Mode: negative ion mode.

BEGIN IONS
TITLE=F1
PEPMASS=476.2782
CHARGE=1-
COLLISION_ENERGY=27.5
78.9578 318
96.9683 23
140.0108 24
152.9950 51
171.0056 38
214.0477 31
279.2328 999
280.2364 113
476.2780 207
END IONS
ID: Lipid: LPE 18:2 (C23H44NO7P, [M-H]-).
Peaks: 476.2780 precursor | 279.2328 C18H31O2-

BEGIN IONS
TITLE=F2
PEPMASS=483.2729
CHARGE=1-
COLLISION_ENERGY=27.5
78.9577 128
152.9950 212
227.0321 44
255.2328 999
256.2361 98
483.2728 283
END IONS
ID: lysophosphatidylglycerol; LPG 16:0; C22H45O9P; [M-H]-. The spectrum gives chain length, not branching or attachment site.
Peaks: 483.2728 precursor | 255.2328 C16H31O2- | 227.0321 C6H12O7P-

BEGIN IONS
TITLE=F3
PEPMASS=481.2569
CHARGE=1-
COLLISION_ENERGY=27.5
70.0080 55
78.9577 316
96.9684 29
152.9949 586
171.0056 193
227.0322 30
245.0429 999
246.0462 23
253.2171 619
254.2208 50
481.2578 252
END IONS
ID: Lipid: LPG 16:1 (C22H43O9P, [M-H]-).
Peaks: 481.2578 precursor | 253.2171 C16H29O2- | 245.0429 C6H14O8P-

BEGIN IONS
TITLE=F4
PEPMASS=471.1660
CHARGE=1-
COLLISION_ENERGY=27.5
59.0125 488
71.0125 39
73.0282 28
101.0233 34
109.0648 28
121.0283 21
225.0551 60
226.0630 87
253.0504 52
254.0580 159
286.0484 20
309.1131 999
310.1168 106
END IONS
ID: Composition C25H27O9-; not identified further. Confidence 0.93.
Peaks: 309.1131 C19H17O4- | 254.0580 C15H10O4-• | 253.0504 C15H9O4- | 225.0551 C14H9O3-

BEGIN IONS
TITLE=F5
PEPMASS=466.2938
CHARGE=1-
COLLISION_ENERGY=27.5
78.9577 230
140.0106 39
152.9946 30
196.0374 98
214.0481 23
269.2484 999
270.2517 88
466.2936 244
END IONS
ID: lysophosphatidylethanolamine; LPE 17:0; C22H46NO7P; [M-H]-.
Peaks: 466.2936 precursor | 269.2484 C17H33O2- | 196.0374 C5H11NO5P-

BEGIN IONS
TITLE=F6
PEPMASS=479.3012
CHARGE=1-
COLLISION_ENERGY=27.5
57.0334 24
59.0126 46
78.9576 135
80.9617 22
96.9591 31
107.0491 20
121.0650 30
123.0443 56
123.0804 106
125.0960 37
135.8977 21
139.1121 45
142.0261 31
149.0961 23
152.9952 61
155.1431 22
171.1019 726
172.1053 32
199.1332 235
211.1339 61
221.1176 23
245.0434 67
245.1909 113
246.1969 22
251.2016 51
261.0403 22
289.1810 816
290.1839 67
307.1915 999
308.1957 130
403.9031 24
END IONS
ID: Composition C27H43O7-; not identified further. Confidence 0.93.
Peaks: 307.1915 C18H27O4- | 289.1810 C18H25O3- | 251.2016 C16H27O2- | 245.1909 C17H25O- | 211.1339 C12H19O3- | 139.1121 C9H15O-

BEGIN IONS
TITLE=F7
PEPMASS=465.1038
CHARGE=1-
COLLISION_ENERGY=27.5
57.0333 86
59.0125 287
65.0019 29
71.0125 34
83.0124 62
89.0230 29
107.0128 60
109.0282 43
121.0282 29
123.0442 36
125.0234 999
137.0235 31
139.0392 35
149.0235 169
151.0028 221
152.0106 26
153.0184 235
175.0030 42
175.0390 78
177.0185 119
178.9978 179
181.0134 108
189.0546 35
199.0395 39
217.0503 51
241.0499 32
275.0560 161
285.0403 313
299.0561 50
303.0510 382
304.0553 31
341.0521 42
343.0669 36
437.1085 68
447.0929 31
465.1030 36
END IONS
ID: Level 2: Taxifolin 7-glucoside | C21H22O12 | [M-H]- | O=C1c2c(O)cc(OC3OC(CO)C(O)C(O)C3O)cc2OC(c2ccc(O)c(O)c2)C1O Stereochemistry is not determined.
Peaks: 465.1030 precursor | 447.0929 C21H19O11- | 343.0669 C14H15O10- | 341.0521 C14H13O10- | 303.0510 C15H11O7- | 299.0561 C16H11O6- | 285.0403 C15H9O6- | 275.0560 C14H11O6- | 217.0503 C12H9O4- | 199.0395 C12H7O3-

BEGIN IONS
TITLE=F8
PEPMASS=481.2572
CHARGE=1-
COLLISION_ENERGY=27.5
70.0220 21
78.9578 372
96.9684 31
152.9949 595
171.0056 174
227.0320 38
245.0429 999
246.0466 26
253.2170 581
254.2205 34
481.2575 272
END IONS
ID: Level 3: LPG 16:1 | C22H43O9P | [M-H]-.
Peaks: 481.2575 precursor | 253.2170 C16H29O2- | 245.0429 C6H14O8P-

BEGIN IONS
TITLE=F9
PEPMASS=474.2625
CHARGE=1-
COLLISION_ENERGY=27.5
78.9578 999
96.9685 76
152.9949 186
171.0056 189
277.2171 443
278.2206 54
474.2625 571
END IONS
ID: lysophosphatidylethanolamine; LPE 18:3; C23H42NO7P; [M-H]-.
Peaks: 474.2625 precursor | 277.2171 C18H29O2-

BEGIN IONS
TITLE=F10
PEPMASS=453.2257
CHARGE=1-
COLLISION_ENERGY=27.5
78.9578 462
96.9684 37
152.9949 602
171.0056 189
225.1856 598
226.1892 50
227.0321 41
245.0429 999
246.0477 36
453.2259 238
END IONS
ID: [M-H]- of LPG 14:1, C20H39O9P (rule-based lipid annotation).
Peaks: 453.2259 precursor | 245.0429 C6H14O8P- | 227.0321 C6H12O7P- | 225.1856 C14H25O2-

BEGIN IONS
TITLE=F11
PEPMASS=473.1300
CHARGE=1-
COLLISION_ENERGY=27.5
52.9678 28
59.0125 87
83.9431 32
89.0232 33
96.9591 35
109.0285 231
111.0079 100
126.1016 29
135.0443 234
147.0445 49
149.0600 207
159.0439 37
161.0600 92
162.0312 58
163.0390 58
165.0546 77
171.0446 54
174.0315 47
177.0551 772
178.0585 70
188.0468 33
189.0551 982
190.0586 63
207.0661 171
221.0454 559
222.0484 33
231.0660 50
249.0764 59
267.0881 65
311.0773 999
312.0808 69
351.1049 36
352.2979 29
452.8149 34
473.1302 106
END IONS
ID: C20H25O13-; most likely C20H26O13 as [M-H]-. No structure assigned. Confidence 1.00.
Peaks: 473.1302 precursor | 311.0773 C14H15O8- | 267.0881 C13H15O6- | 249.0764 C13H13O5- | 231.0660 C13H11O4- | 221.0454 C11H9O5- | 207.0661 C11H11O4- | 189.0551 C11H9O3- | 177.0551 C10H9O3- | 171.0446 C11H7O2- | 147.0445 C9H7O2-

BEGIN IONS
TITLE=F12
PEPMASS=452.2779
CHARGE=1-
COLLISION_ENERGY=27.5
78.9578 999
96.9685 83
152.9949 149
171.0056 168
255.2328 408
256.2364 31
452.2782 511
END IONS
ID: Lipid: LPE 16:0 (C21H44NO7P, [M-H]-).
Peaks: 452.2782 precursor | 255.2328 C16H31O2-

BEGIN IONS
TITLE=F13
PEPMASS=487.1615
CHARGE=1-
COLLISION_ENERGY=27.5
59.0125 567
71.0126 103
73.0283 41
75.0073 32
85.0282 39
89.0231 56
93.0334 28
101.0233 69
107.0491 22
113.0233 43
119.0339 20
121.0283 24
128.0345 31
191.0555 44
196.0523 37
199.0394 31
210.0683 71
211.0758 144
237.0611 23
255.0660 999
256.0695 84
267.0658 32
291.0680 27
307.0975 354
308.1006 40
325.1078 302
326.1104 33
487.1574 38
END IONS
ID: C25H27O10-; most likely C25H28O10 as [M-H]-. No structure assigned. Confidence 0.99.
Peaks: 487.1574 precursor | 325.1078 C19H17O5- | 307.0975 C19H15O4- | 255.0660 C15H11O4- | 191.0555 C7H11O6-

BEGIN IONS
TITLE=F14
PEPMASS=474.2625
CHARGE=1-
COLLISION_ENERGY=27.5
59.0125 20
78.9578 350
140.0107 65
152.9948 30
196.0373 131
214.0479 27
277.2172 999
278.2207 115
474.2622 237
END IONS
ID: Fragments are those of a lysophosphatidylethanolamine. Mass fits LPE 18:3, C23H42NO7P, as [M-H]-.
Peaks: 474.2622 precursor | 277.2172 C18H29O2-

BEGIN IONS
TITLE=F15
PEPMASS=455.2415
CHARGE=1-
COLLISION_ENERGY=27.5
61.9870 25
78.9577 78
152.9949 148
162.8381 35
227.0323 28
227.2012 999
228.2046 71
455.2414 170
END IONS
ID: Level 3: LPG 14:0 | C20H41O9P | [M-H]-.
Peaks: 455.2414 precursor | 227.2012 C14H27O2-

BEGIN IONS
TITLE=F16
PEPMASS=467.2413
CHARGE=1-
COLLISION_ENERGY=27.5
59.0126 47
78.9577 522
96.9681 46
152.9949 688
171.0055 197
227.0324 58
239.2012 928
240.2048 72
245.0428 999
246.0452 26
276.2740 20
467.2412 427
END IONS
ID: Level 3: LPG 15:1 | C21H41O9P | [M-H]-. Double-bond position and branching are not determined.
Peaks: 467.2412 precursor | 245.0428 C6H14O8P- | 239.2012 C15H27O2- | 227.0324 C6H12O7P-

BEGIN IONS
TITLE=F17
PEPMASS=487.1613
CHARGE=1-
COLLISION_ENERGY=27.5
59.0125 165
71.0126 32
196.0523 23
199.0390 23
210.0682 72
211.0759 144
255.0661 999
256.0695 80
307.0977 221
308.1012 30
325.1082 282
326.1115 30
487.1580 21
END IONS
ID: C25H27O10-; most likely C25H28O10 as [M-H]-. No structure assigned. Confidence 0.99.
Peaks: 487.1580 precursor | 325.1082 C19H17O5- | 307.0977 C19H15O4- | 255.0661 C15H11O4- | 211.0759 C14H11O2-

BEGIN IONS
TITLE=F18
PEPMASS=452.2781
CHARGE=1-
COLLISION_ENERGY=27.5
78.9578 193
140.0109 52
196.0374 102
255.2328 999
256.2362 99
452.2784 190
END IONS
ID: LPE 16:0, C21H44NO7P, [M-H]-; lysophosphatidylethanolamine by its class-specific fragments. Branching and the place of the chain on the backbone are not determined.
Peaks: 452.2784 precursor | 255.2328 C16H31O2- | 196.0374 C5H11NO5P-

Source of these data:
Source given for the study: Morus alba
Instrument: Q Exactive
Data set: Reference metabolome of Morus alba, several tissues, redundant spectra removed
